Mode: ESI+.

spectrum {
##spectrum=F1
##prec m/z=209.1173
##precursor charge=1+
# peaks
[92.100,61]
[92.105,124]
[107.050,125] "C7H7O+"
[135.080,999] "C9H11O+ (C3H6O2 lost)"
[149.023,445]
[167.056,91]
[168.135,53]
[209.117,121] "precursor"
}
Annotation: Composition C12H17O3+; not identified further. (p = 0.99). Observed at 43 s. Collision energy 30.

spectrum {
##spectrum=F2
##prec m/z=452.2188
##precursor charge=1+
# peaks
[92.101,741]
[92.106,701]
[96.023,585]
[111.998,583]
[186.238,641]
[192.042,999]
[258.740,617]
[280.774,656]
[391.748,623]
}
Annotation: No annotation. Observed at 43 s. Collision energy 30.

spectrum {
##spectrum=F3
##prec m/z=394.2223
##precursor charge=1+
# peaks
[92.104,78]
[135.081,246] "C9H11O+"
[209.117,999] "C12H17O3+ (piece *C(C)(C)c1ccc(OCC(O)CO)cc1)"
[369.768,77]
}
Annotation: Best structure, with high confidence: Bisphenol A bis(2,3-dihydroxypropyl) ether, CC(C)(c1ccc(OCC(O)CO)cc1)c1ccc(OCC(O)CO)cc1 (C21H28O6, [M+NH4]+). Class: Benzene and substituted derivatives. (p = 0.93). Observed at 46 s. Collision energy 30.
Chance of each structure for C21H28O6 [M+NH4]+: Bisphenol A bis(2,3-dihydroxypropyl) ether, CC(C)(c1ccc(OCC(O)CO)cc1)c1ccc(OCC(O)CO)cc1: 0.93; something else: 0.07

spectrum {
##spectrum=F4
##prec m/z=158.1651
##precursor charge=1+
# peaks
[70.066,582] "C4H8N+ (C4H12N2 lost)"
[72.082,917] "C4H10N+ (C4H10N2 lost)"
[84.081,665] "C5H10N+ (C3H10N2 lost)"
[89.108,999] "C4H13N2+ (C4H7N lost)"
[98.097,195] "C6H12N+ (C2H8N2 lost)"
[98.976,291]
[115.123,185] "C6H15N2+ (C2H5N lost)"
[116.972,291]
[116.986,201]
[158.166,160] "precursor"
}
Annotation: Likely formula C8H19N3 ([M+H]+, ion C8H20N3+). (p = 0.92). Observed at 46 s. Collision energy 30.
Chance of each structure for C8H19N3 [M+H]+: N'-[3-(aziridin-1-yl)propyl]propane-1,3-diamine, NCCCNCCCN1CC1: 0.20; NCC=CCNCCCCN (in silico): 0.12; something else: 0.68

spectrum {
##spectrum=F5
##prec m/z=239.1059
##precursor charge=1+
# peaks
[84.081,8] "C5H10N+"
[88.076,26] "C4H10NO+"
[92.104,5]
[112.100,14]
[128.095,7]
[131.118,114] "C6H15N2O+"
[143.118,7] "C7H15N2O+ (CH4O3S lost)"
[152.037,14] "C4H10NO3S+ (C4H9NO lost)"
[221.096,7] "C8H17N2O3S+ (H2O lost)"
[239.106,999] "precursor"
}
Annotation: Formula C8H18N2O4S, ion [M+H]+. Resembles 4-(2-Hydroxyethyl)-1-piperazineethanesulfonic acid (O=S(=O)([O-])CCN1CC[NH+](CCO)CC1) but not peak for peak; possibly an isomer. Class: Organoheterocyclic compounds > Diazinanes. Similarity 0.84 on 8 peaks. Observed at 50 s. Collision energy 30.

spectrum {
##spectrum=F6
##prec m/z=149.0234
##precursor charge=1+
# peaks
[82.070,35]
[88.076,45]
[105.034,121] "C7H5O+ (CO2 lost)"
[107.086,53]
[121.029,242] "C7H5O2+ (CO lost)"
[121.039,52]
[127.965,32]
[149.023,999] "precursor"
}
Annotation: Composition C8H5O3+; not identified further. (p = 0.98). Observed at 51 s. Collision energy 30.

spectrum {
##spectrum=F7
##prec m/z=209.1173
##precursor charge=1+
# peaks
[92.105,86]
[107.050,53] "C7H7O+"
[135.081,999] "C9H11O+ (C3H6O2 lost)"
[149.023,533]
[209.117,220] "precursor"
}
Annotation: Composition C12H17O3+; not identified further. May be an in-source fragment. (p = 0.99). Observed at 52 s. Collision energy 30.

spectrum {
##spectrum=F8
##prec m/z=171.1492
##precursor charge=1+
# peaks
[55.055,82] "C4H7+"
[57.071,68] "C4H9+"
[66.892,64]
[72.045,331] "C3H6NO+ (C6H13N lost)"
[89.072,589] "C3H9N2O+ (C6H10 lost)"
[93.071,64] "C7H9+ (C2H10N2O lost)"
[100.076,238] "C5H10NO+ (C4H9N lost)"
[107.086,83] "C8H11+ (CH8N2O lost)"
[146.859,87]
[171.149,999] "precursor"
}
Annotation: Likely formula C9H18N2O ([M+H]+, ion C9H19N2O+). (p = 0.93). Observed at 53 s. Collision energy 30.
Chance of each structure for C9H18N2O [M+H]+: 3-Cyclohexyl-1,1-dimethylurea, CN(C)C(=O)NC1CCCCC1: 0.37; N,N,4,4,6-pentamethyl-5,6-dihydro-1,3-oxazin-2-amine, CC1CC(C)(C)N=C(N(C)C)O1: 0.04; something else: 0.59

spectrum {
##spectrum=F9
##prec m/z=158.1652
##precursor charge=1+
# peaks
[58.066,61] "C3H8N+"
[70.066,543] "C4H8N+ (C4H12N2 lost)"
[72.082,808] "C4H10N+ (C4H10N2 lost)"
[84.081,662] "C5H10N+ (C3H10N2 lost)"
[89.108,999] "C4H13N2+ (C4H7N lost)"
[98.097,154] "C6H12N+ (C2H8N2 lost)"
[98.976,101]
[115.123,128] "C6H15N2+ (C2H5N lost)"
[116.972,98]
[158.165,167] "precursor"
}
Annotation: Likely formula C8H19N3 ([M+H]+, ion C8H20N3+). Class: Organonitrogen compounds. (p = 0.96). Observed at 55 s. Collision energy 30.
Chance of each structure for C8H19N3 [M+H]+: NCC=CCNCCCCN (in silico): 0.15; CNCCCNCC=CCN (in silico): 0.03; something else: 0.82

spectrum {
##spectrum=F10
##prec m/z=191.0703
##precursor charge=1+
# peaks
[71.014,52] "C3H3O2+"
[89.977,44]
[92.104,74]
[107.086,79] "C8H11+ (C3O3 lost)"
[121.101,79]
[121.109,42]
[135.080,138] "C9H11O+ (C2O2 lost)"
[135.117,185]
[149.023,999] "C8H5O3+ (C3H6 lost)"
[149.133,54]
}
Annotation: Composition C11H11O3+; not identified further. (p = 0.96). Observed at 58 s. Collision energy 30.
Chance of each structure for C11H12O4 [M+H-H2O]+: 2-propoxycarbonylbenzoic acid, CCCOC(=O)c1ccccc1C(=O)O: 0.11; something else: 0.89

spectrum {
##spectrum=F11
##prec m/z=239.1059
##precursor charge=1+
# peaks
[84.081,7] "C5H10N+"
[88.076,31] "C4H10NO+"
[89.060,10]
[92.105,11]
[112.100,16]
[131.118,120] "C6H15N2O+"
[152.037,8] "C4H10NO3S+ (C4H9NO lost)"
[221.095,11] "C8H17N2O3S+ (H2O lost)"
[237.091,7]
[239.106,999] "precursor"
}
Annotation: [M+H]+ of C8H18N2O4S. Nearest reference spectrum 4-(2-Hydroxyethyl)-1-piperazineethanesulfonic acid, O=S(=O)([O-])CCN1CC[NH+](CCO)CC1; the fit is partial, so an isomer is as likely. Belongs to Organoheterocyclic compounds / Diazinanes. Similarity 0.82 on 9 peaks. Observed at 59 s. Collision energy 30.

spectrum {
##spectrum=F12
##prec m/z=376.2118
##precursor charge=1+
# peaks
[72.956,157]
[92.101,223]
[135.080,845] "C9H11O+"
[142.995,183]
[191.106,999] "C12H15O2+"
[209.116,850]
[353.716,165]
[376.213,256] "precursor"
}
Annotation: Composition C21H30NO5+; not identified further. This ion alone may not settle the call. (p = 0.98). Observed at 59 s. Collision energy 30.

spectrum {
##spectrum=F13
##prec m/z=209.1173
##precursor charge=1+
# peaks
[107.049,69] "C7H7O+"
[135.080,999] "C9H11O+ (C3H6O2 lost)"
[139.082,36]
[149.023,497]
[209.116,192] "precursor"
}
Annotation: Composition C12H17O3+; not identified further. May be an in-source fragment. (p = 0.99). Observed at 61 s. Collision energy 30.

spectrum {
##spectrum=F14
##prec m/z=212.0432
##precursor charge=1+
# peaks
[77.076,340]
[90.055,999] "C3H8NO2+"
[96.922,338]
[106.967,383]
[114.066,609] "C4H8N3O+ (H3PO4 lost)"
[212.043,679] "precursor"
}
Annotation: Best structure, with high confidence: Phosphocreatine, CN(CC(=O)O)C(=N)NP(=O)(O)O (C4H10N3O5P, [M+H]+). Class: Carboxylic acids and derivatives. (p = 0.90). Observed at 61 s. Collision energy 30.
Chance of each structure for C4H10N3O5P [M+H]+: Phosphocreatine, CN(CC(=O)O)C(=N)NP(=O)(O)O: 0.90; something else: 0.10

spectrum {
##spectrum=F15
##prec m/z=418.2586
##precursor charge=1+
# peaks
[60.981,92]
[92.100,123]
[117.055,128] "C5H9O3+"
[135.080,489] "C9H11O+"
[170.868,103]
[191.106,999] "C12H15O2+"
[209.117,674] "C12H17O3+"
[357.663,132]
}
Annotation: Likely formula C24H32O5 ([M+NH4]+, ion C24H36NO5+). Class: Benzene and substituted derivatives. (p = 0.97). Observed at 64 s. Collision energy 30.
Chance of each structure for C24H32O5 [M+NH4]+: CCCOCC(O)COc1ccc(C(C)(C)c2ccc(OCC3CO3)cc2)cc1: 0.27; CC(C)OCC(O)COc1ccc(C(C)(C)c2ccc(OCC3CO3)cc2)cc1 (in silico): 0.16; something else: 0.57

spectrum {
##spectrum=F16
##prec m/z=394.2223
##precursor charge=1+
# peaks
[92.105,88]
[135.080,250] "C9H11O+"
[209.117,999] "C12H17O3+ (piece *C(C)(C)c1ccc(OCC(O)CO)cc1)"
}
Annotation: Best structure, with high confidence: Bisphenol A bis(2,3-dihydroxypropyl) ether, CC(C)(c1ccc(OCC(O)CO)cc1)c1ccc(OCC(O)CO)cc1 (C21H28O6, [M+NH4]+). Class: Benzene and substituted derivatives. (p = 0.93). Observed at 64 s. Collision energy 30.
Chance of each structure for C21H28O6 [M+NH4]+: Bisphenol A bis(2,3-dihydroxypropyl) ether, CC(C)(c1ccc(OCC(O)CO)cc1)c1ccc(OCC(O)CO)cc1: 0.93; something else: 0.07

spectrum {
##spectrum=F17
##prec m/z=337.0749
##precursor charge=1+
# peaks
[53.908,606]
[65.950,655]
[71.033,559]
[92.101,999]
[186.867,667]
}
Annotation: No annotation. Observed at 67 s. Collision energy 30.

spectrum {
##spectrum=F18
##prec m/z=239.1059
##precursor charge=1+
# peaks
[84.081,6] "C5H10N+"
[88.076,33] "C4H10NO+"
[89.060,14]
[112.100,11]
[131.118,122] "C6H15N2O+"
[143.118,5] "C7H15N2O+ (CH4O3S lost)"
[152.037,15] "C4H10NO3S+ (C4H9NO lost)"
[221.096,11] "C8H17N2O3S+ (H2O lost)"
[239.106,999] "precursor"
}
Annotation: [M+H]+ of C8H18N2O4S. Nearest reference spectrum 4-(2-Hydroxyethyl)-1-piperazineethanesulfonic acid, OCC[NH+]1CCN(CCS(=O)(=O)[O-])CC1; the fit is partial, so an isomer is as likely. (Diazinanes). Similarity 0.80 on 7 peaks. Observed at 68 s. Collision energy 30.

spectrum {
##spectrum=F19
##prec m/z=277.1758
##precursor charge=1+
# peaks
[100.076,285] "C5H10NO+"
[112.076,118] "C6H10NO+"
[127.833,58]
[130.086,345] "C6H12NO2+"
[147.916,61]
[150.004,49]
[174.113,667] "C8H16NO3+"
[211.125,61]
[277.176,999] "precursor"
}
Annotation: Best ion formula, uncertain: C12H25N2O5+. (p = 0.81). Observed at 70 s. Collision energy 30.

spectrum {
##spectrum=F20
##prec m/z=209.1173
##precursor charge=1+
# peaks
[92.104,65]
[95.049,35]
[107.049,107] "C7H7O+"
[123.080,44] "C8H11O+ (C4H6O2 lost)"
[135.080,999] "C9H11O+ (C3H6O2 lost)"
[149.023,658]
[171.872,31]
[182.945,31]
[191.140,31]
[209.117,229] "precursor"
}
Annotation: Composition C12H17O3+; not identified further. May be an in-source fragment. (p = 0.99). Observed at 70 s. Collision energy 30.

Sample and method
Sample origin: Homo sapiens
MS platform: Thermo Q Exactive Orbitrap
Method: lipidomics, positive mode
Extract: MeOH:MeCN:H2O (5:3:2)
Material: cultured CD34+-derived reticulocytes
Title: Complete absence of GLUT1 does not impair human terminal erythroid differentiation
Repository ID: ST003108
